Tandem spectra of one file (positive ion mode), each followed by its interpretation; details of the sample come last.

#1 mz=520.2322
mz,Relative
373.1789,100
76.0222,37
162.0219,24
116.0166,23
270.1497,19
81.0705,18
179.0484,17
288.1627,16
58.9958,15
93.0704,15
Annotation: Ion C22H38N3O9S+, likely [M+H]+ of C22H37N3O9S; structure open. Likely class: Carboxylic acids and derivatives. (p = 0.94). CE 27.5.
Peaks: 58.9958 C2H3S+ | 76.0222 C2H6NS+ | 81.0705 C6H9+ | 93.0704 C7H9+ | 116.0166 C4H6NOS+ | 162.0219 C5H8NO3S+ | 179.0484 C5H11N2O3S+ | 288.1627 C14H26NO3S+ | 373.1789 C17H29N2O5S+

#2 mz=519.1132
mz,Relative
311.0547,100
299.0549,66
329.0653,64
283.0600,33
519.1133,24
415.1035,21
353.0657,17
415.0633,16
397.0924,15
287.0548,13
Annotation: Ion C24H23O13+, likely [M+H]+ of C24H22O13; structure open. Likely class: Flavonoids. (p = 1.00). CE 27.5.
Peaks: 283.0600 C16H11O5+ | 287.0548 C15H11O6+ | 299.0549 C16H11O6+ | 311.0547 C17H11O6+ | 329.0653 C17H13O7+ | 353.0657 C19H13O7+ | 397.0924 C21H17O8+ | 415.1035 C21H19O9+ | 519.1133 C24H23O13+ (precursor)

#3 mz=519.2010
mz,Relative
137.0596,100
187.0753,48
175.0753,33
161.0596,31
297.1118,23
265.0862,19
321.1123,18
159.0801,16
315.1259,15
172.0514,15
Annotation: Ion formula C30H31O8+; adduct and structure open. (p = 0.97). CE 27.5.
Peaks: 137.0596 C8H9O2+ | 159.0801 C11H11O+ | 161.0596 C10H9O2+ | 172.0514 C11H8O2+• | 175.0753 C11H11O2+ | 187.0753 C12H11O2+ | 265.0862 C17H13O3+ | 297.1118 C18H17O4+ | 321.1123 C20H17O4+

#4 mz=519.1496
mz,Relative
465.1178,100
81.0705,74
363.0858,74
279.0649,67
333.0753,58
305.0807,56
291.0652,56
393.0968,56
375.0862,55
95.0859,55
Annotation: Ion C25H27O12+, likely [M+H]+ of C25H26O12; structure open. Likely class: Flavonoids. (p = 0.96). CE 27.5.
Peaks: 81.0705 C6H9+ | 95.0859 C7H11+ | 279.0649 C17H11O4+ | 291.0652 C18H11O4+ | 305.0807 C19H13O4+ | 375.0862 C22H15O6+ | 393.0968 C22H17O7+ | 465.1178 C25H21O9+ (loss of 3 H2O)
Structure candidates for C25H26O12 [M+H]+, most likely first: O=c1cc(-c2ccccc2)oc2c(C3OCC(O)C(O)C3O)c(O)c(C3OCC(O)C(O)C3O)c(O)c12 (in silico) 0.18 | something else 0.82

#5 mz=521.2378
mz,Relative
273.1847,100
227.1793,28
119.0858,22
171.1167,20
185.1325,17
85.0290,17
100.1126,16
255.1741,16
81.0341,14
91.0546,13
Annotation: Ion formula C27H37O10+; adduct and structure open. (p = 0.95). CE 27.5.
Peaks: 81.0341 C5H5O+ | 85.0290 C4H5O2+ | 91.0546 C7H7+ | 119.0858 C9H11+ | 171.1167 C13H15+ | 185.1325 C14H17+ | 227.1793 C17H23+ | 255.1741 C18H23O+ | 273.1847 C18H25O2+

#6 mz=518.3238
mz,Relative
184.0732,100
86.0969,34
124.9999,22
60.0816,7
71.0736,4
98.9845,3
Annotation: Lipid: LPC 18:3 (C26H48NO7P, [M+H]+). CE 27.5.
Peaks: 60.0816 C3H10N+ | 86.0969 C5H12N+ | 124.9999 C2H6O4P+ | 184.0732 C5H15NO4P+

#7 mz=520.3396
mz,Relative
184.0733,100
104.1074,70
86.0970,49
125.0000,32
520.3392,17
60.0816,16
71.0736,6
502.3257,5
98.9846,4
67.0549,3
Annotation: Level 3: LPC 18:2 | C26H50NO7P | [M+H]+. The chain is known only by its carbons and double bonds. CE 27.5.
Peaks: 60.0816 C3H10N+ | 86.0970 C5H12N+ | 104.1074 C5H14NO+ | 125.0000 C2H6O4P+ | 184.0733 C5H15NO4P+ | 520.3392 C26H51NO7P+ (precursor)

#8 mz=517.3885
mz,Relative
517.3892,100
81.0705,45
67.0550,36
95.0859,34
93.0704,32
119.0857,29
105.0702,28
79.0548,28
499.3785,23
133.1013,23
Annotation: Ion formula C32H53O5+; adduct and structure open. (p = 0.98). CE 27.5.
Peaks: 67.0550 C5H7+ | 79.0548 C6H7+ | 81.0705 C6H9+ | 93.0704 C7H9+ | 95.0859 C7H11+ | 105.0702 C8H9+ | 119.0857 C9H11+ | 133.1013 C10H13+ | 499.3785 C32H51O4+ (loss of H2O) | 517.3892 C32H53O5+ (precursor)

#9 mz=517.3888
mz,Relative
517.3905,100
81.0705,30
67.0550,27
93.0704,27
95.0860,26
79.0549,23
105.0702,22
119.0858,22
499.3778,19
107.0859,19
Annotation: Ion formula C32H53O5+; adduct and structure open. (p = 0.98). CE 27.5.
Peaks: 67.0550 C5H7+ | 79.0549 C6H7+ | 81.0705 C6H9+ | 93.0704 C7H9+ | 95.0860 C7H11+ | 105.0702 C8H9+ | 107.0859 C8H11+ | 119.0858 C9H11+ | 499.3778 C32H51O4+ (loss of H2O) | 517.3905 C32H53O5+ (precursor)

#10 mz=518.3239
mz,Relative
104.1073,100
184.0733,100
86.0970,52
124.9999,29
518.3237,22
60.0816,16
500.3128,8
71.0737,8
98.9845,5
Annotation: Fragments are those of a lysophosphatidylcholine. Mass fits LPC 18:3, C26H48NO7P, as [M+H]+. The chain is known only by its carbons and double bonds. CE 27.5.
Peaks: 60.0816 C3H10N+ | 86.0970 C5H12N+ | 98.9845 H4O4P+ | 104.1073 C5H14NO+ | 124.9999 C2H6O4P+ | 184.0733 C5H15NO4P+ | 518.3237 C26H49NO7P+ (precursor)

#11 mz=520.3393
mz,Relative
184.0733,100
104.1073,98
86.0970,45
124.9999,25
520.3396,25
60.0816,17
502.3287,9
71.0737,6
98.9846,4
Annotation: Level 3: LPC 18:2 | C26H50NO7P | [M+H]+. CE 27.5.
Peaks: 60.0816 C3H10N+ | 86.0970 C5H12N+ | 104.1073 C5H14NO+ | 124.9999 C2H6O4P+ | 184.0733 C5H15NO4P+ | 502.3287 C26H49NO6P+ (loss of H2O) | 520.3396 C26H51NO7P+ (precursor)

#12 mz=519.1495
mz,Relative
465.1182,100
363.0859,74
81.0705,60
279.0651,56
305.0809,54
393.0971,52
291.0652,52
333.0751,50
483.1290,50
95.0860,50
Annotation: Ion C25H27O12+, likely [M+H]+ of C25H26O12; structure open. Likely class: Flavonoids. (p = 0.96). CE 27.5.
Peaks: 81.0705 C6H9+ | 95.0860 C7H11+ | 279.0651 C17H11O4+ | 291.0652 C18H11O4+ | 305.0809 C19H13O4+ | 393.0971 C22H17O7+ | 465.1182 C25H21O9+ (loss of 3 H2O) | 483.1290 C25H23O10+ (loss of 2 H2O)
Structure candidates for C25H26O12 [M+H]+, most likely first: O=c1cc(-c2ccccc2)oc2c(C3OCC(O)C(O)C3O)c(O)c(C3OCC(O)C(O)C3O)c(O)c12 (in silico) 0.18 | something else 0.82

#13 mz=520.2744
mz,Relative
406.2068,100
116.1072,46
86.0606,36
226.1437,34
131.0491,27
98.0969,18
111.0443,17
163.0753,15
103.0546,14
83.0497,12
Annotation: Precursor ion composition C24H42NO11+; no structure assigned. CE 27.5.
Peaks: 83.0497 C5H7O+ | 86.0606 C4H8NO+ | 98.0969 C6H12N+ | 103.0546 C8H7+ | 111.0443 C6H7O2+ | 116.1072 C6H14NO+ | 131.0491 C9H7O+ | 163.0753 C10H11O2+ | 226.1437 C12H20NO3+ | 406.2068 C18H32NO9+

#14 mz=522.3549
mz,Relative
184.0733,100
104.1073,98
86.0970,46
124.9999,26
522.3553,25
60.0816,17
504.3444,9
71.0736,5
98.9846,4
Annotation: [M+H]+ of LPC 18:1, C26H52NO7P (rule-based lipid annotation). The chain is known only by its carbons and double bonds. CE 27.5.
Peaks: 60.0816 C3H10N+ | 86.0970 C5H12N+ | 104.1073 C5H14NO+ | 124.9999 C2H6O4P+ | 184.0733 C5H15NO4P+ | 522.3553 C26H53NO7P+ (precursor)

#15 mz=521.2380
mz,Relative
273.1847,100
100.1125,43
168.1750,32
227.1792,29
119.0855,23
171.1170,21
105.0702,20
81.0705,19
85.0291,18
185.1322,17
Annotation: Ion formula C27H37O10+; adduct and structure open. (p = 0.95). CE 27.5.
Peaks: 81.0705 C6H9+ | 85.0291 C4H5O2+ | 105.0702 C8H9+ | 119.0855 C9H11+ | 171.1170 C13H15+ | 185.1322 C14H17+ | 227.1792 C17H23+ | 273.1847 C18H25O2+

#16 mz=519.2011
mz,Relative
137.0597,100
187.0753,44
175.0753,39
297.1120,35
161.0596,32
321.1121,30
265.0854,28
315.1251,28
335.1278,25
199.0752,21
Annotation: Ion formula C30H31O8+; adduct and structure open. (p = 0.97). CE 27.5.
Peaks: 137.0597 C8H9O2+ | 161.0596 C10H9O2+ | 175.0753 C11H11O2+ | 187.0753 C12H11O2+ | 199.0752 C13H11O2+ | 297.1120 C18H17O4+ | 321.1121 C20H17O4+ | 335.1278 C21H19O4+

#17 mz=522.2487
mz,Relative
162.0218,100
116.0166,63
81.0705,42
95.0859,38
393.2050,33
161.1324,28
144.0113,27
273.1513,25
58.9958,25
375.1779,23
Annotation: Ion C22H40N3O9S+, likely [M+H]+ of C22H39N3O9S; structure open. Likely class: Carboxylic acids and derivatives. (p = 0.95). CE 27.5.
Peaks: 58.9958 C2H3S+ | 81.0705 C6H9+ | 95.0859 C7H11+ | 116.0166 C4H6NOS+ | 144.0113 C5H6NO2S+ | 161.1324 C12H17+ | 162.0218 C5H8NO3S+ | 375.1779 C16H27N2O8+
Structure candidates for C22H39N3O9S [M+H]+, most likely first: NC(CCC(=O)NC(CSC(CCCCCCCCCO)CC(=O)O)C(=O)NCC(=O)O)C(=O)O (in silico) 0.17 | something else 0.83

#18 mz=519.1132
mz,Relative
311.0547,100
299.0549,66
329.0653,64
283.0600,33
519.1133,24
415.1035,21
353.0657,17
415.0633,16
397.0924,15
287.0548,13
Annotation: Ion C24H23O13+, likely [M+H]+ of C24H22O13; structure open. Likely class: Flavonoids. (p = 1.00). CE 27.5.
Peaks: 283.0600 C16H11O5+ | 287.0548 C15H11O6+ | 299.0549 C16H11O6+ | 311.0547 C17H11O6+ | 329.0653 C17H13O7+ | 353.0657 C19H13O7+ | 397.0924 C21H17O8+ | 415.1035 C21H19O9+ | 519.1133 C24H23O13+ (precursor)

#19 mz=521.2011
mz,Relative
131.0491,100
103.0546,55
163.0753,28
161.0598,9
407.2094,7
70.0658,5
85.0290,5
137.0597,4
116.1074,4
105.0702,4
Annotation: Ion formula C26H33O11+; adduct and structure open. (p = 1.00). CE 27.5.
Peaks: 85.0290 C4H5O2+ | 103.0546 C8H7+ | 131.0491 C9H7O+ | 137.0597 C8H9O2+ | 161.0598 C10H9O2+ | 163.0753 C10H11O2+

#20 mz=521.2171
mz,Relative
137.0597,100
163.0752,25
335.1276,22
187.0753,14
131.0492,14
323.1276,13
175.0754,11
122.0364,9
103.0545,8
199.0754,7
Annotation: Best ion formula, uncertain: C30H33O8+. (p = 0.58). CE 27.5.
Peaks: 103.0545 C8H7+ | 131.0492 C9H7O+ | 137.0597 C8H9O2+ | 163.0752 C10H11O2+ | 175.0754 C11H11O2+ | 187.0753 C12H11O2+ | 199.0754 C13H11O2+ | 323.1276 C20H19O4+ | 335.1276 C21H19O4+

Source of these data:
Species named by the depositors: Passiflora edulis
Acquired on: Q Exactive
Data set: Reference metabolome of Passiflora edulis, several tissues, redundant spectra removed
